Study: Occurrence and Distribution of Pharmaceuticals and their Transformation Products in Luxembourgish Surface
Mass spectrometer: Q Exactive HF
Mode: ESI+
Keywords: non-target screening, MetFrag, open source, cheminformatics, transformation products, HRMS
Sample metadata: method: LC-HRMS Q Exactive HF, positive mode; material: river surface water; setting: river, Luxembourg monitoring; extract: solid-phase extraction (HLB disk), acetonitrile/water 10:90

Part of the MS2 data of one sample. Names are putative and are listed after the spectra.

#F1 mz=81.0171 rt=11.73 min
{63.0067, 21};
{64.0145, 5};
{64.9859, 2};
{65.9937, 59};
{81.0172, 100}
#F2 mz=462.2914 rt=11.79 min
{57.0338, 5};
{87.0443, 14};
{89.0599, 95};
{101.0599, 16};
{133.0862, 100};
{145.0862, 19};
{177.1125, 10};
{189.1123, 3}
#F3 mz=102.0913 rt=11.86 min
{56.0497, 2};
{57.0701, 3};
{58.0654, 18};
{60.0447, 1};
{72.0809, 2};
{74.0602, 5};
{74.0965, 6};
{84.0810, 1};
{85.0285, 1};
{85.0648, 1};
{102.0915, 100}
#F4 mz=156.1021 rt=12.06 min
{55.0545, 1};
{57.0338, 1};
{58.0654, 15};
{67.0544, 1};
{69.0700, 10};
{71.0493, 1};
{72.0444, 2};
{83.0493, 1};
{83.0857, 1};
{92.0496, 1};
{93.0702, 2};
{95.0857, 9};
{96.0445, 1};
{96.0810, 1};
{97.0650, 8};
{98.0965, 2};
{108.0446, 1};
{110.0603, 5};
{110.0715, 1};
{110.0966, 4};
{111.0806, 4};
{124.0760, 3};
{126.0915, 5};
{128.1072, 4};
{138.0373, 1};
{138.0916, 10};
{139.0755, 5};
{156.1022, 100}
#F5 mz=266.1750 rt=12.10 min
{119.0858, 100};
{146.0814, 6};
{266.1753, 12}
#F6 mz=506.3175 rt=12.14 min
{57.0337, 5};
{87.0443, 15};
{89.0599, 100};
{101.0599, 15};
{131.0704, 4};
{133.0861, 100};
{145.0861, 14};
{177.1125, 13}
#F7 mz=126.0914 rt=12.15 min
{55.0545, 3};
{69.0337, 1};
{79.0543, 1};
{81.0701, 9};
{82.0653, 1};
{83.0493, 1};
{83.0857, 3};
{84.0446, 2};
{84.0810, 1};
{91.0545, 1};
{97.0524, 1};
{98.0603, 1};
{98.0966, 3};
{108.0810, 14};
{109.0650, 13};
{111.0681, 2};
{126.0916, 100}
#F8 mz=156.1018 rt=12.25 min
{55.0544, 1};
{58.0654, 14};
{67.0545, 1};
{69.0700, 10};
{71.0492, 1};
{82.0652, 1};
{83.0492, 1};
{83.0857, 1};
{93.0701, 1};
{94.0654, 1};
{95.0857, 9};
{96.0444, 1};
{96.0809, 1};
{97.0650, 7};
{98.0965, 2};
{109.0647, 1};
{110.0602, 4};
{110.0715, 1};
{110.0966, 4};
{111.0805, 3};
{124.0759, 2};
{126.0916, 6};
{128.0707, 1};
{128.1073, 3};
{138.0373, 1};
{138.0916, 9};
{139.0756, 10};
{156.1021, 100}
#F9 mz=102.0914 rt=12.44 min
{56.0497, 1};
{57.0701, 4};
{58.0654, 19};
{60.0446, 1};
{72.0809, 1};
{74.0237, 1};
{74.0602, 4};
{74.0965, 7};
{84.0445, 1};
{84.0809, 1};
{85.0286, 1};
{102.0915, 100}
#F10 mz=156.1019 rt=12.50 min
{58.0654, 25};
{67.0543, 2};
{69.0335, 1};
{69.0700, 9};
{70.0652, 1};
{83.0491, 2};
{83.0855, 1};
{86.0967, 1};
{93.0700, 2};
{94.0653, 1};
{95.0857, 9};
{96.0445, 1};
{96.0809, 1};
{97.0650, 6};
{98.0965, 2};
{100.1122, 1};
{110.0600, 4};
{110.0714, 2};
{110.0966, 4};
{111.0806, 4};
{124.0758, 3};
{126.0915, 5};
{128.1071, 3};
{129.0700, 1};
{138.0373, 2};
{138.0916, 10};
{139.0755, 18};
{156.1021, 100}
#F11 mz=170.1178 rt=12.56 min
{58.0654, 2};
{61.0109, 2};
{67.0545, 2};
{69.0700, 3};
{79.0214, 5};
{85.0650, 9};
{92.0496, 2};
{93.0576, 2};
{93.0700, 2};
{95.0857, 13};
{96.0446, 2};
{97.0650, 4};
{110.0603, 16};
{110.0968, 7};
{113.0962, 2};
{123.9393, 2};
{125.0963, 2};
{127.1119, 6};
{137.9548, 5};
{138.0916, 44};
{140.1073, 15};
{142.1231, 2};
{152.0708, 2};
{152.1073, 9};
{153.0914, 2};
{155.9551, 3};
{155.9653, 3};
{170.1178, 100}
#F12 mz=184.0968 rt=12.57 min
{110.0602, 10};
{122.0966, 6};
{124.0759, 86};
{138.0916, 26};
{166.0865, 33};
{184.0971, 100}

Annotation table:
F1 (81.0171): No confident match or formula.
F2 (462.2914): C19H44NO11+; most likely C19H40O11 as [M+NH4]+. No structure assigned.
Peak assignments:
177.1125 = C8H17O4+
145.0862 = C7H13O3+
133.0862 = C6H13O3+
101.0599 = C5H9O2+
89.0599 = C4H9O2+
87.0443 = C4H7O2+
57.0338 = C3H5O+
Structure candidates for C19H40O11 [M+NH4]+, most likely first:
OCCOCCOCCOCCOCC(O)COCCOCCOCCOCCO (in silico), p=6%
OCCOCCOCCOCCOCCOCC(O)COCCOCCOCCO (in silico), p=5%
not listed, p=89%
F3 (102.0913): The ion is C5H12NO+.
Peak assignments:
102.0915 = C5H12NO+ precursor
85.0648 = C5H9O+
84.0810 = C5H10N+
74.0965 = C4H12N+
74.0602 = C3H8NO+
72.0809 = C4H10N+
58.0654 = C3H8N+
57.0701 = C4H9+
56.0497 = C3H6N+
F4 (156.1021): The ion is C8H14NO2+.
Peak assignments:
156.1022 = C8H14NO2+ precursor
139.0755 = C8H11O2+
138.0916 = C8H12NO+
128.1072 = C7H14NO+
126.0915 = C7H12NO+
124.0760 = C7H10NO+
111.0806 = C7H11O+
110.0966 = C7H12N+
110.0603 = C6H8NO+
108.0446 = C6H6NO+
98.0965 = C6H12N+
97.0650 = C6H9O+
96.0810 = C6H10N+
96.0445 = C5H6NO+
95.0857 = C7H11+
93.0702 = C7H9+
92.0496 = C6H6N+
83.0857 = C6H11+
83.0493 = C5H7O+
72.0444 = C3H6NO+
71.0493 = C4H7O+
69.0700 = C5H9+
67.0544 = C5H7+
58.0654 = C3H8N+
57.0338 = C3H5O+
55.0545 = C4H7+
F5 (266.1750): The ion is C15H24NO3+.
Peak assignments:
266.1753 = C15H24NO3+ precursor
146.0814 = C6H12NO3+
119.0858 = C9H11+
F6 (506.3175): C21H48NO12+; most likely C21H44O12 as [M+NH4]+. No structure assigned.
Peak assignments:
177.1125 = C8H17O4+
145.0861 = C7H13O3+
133.0861 = C6H13O3+
101.0599 = C5H9O2+
89.0599 = C4H9O2+
87.0443 = C4H7O2+
57.0337 = C3H5O+
Structure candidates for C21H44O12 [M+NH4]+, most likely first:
OCCOCCOCCOCCOCCOCC(O)COCCOCCOCCOCCO (in silico), p=6%
OCCOCCOCCOCCOCCOCCOCC(O)COCCOCCOCCO (in silico), p=6%
not listed, p=88%
F7 (126.0914): The ion is C7H12NO+.
Peak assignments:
126.0916 = C7H12NO+ precursor
109.0650 = C7H9O+
108.0810 = C7H10N+
98.0966 = C6H12N+
98.0603 = C5H8NO+
91.0545 = C7H7+
84.0810 = C5H10N+
84.0446 = C4H6NO+
83.0857 = C6H11+
83.0493 = C5H7O+
82.0653 = C5H8N+
81.0701 = C6H9+
79.0543 = C6H7+
69.0337 = C4H5O+
55.0545 = C4H7+
F8 (156.1018): The ion is C8H14NO2+.
Peak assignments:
156.1021 = C8H14NO2+ precursor
139.0756 = C8H11O2+
138.0916 = C8H12NO+
128.1073 = C7H14NO+
128.0707 = C6H10NO2+
126.0916 = C7H12NO+
124.0759 = C7H10NO+
111.0805 = C7H11O+
110.0966 = C7H12N+
110.0602 = C6H8NO+
109.0647 = C7H9O+
98.0965 = C6H12N+
97.0650 = C6H9O+
96.0809 = C6H10N+
96.0444 = C5H6NO+
95.0857 = C7H11+
94.0654 = C6H8N+
93.0701 = C7H9+
83.0857 = C6H11+
83.0492 = C5H7O+
82.0652 = C5H8N+
71.0492 = C4H7O+
69.0700 = C5H9+
67.0545 = C5H7+
58.0654 = C3H8N+
55.0544 = C4H7+
F9 (102.0914): The ion is C5H12NO+.
Peak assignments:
102.0915 = C5H12NO+ precursor
84.0809 = C5H10N+
74.0965 = C4H12N+
74.0602 = C3H8NO+
72.0809 = C4H10N+
60.0446 = C2H6NO+
58.0654 = C3H8N+
57.0701 = C4H9+
56.0497 = C3H6N+
F10 (156.1019): The ion is C8H14NO2+.
Peak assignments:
156.1021 = C8H14NO2+ precursor
139.0755 = C8H11O2+
138.0916 = C8H12NO+
128.1071 = C7H14NO+
126.0915 = C7H12NO+
124.0758 = C7H10NO+
111.0806 = C7H11O+
110.0966 = C7H12N+
110.0600 = C6H8NO+
98.0965 = C6H12N+
97.0650 = C6H9O+
96.0809 = C6H10N+
96.0445 = C5H6NO+
95.0857 = C7H11+
94.0653 = C6H8N+
93.0700 = C7H9+
86.0967 = C5H12N+
83.0855 = C6H11+
83.0491 = C5H7O+
69.0700 = C5H9+
67.0543 = C5H7+
58.0654 = C3H8N+
F11 (170.1178): The ion is C9H16NO2+.
Peak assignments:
170.1178 = C9H16NO2+ precursor
153.0914 = C9H13O2+
152.1073 = C9H14NO+
142.1231 = C8H16NO+
140.1073 = C8H14NO+
138.0916 = C8H12NO+
127.1119 = C8H15O+
113.0962 = C7H13O+
110.0968 = C7H12N+
110.0603 = C6H8NO+
97.0650 = C6H9O+
96.0446 = C5H6NO+
95.0857 = C7H11+
92.0496 = C6H6N+
85.0650 = C5H9O+
69.0700 = C5H9+
F12 (184.0968): C9H14NO3+; most likely C9H13NO3 as [M+H]+. No structure assigned.
Peak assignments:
184.0971 = C9H14NO3+ precursor
166.0865 = C9H12NO2+
138.0916 = C8H12NO+
124.0759 = C7H10NO+
122.0966 = C8H12N+
110.0602 = C6H8NO+
Structure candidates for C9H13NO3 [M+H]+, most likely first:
CC1(C)OC(=O)C2C(=O)NCCC21, p=7%
O=C(O)CC12CCCN1C(=O)CC2 (in silico), p=4%
not listed, p=89%
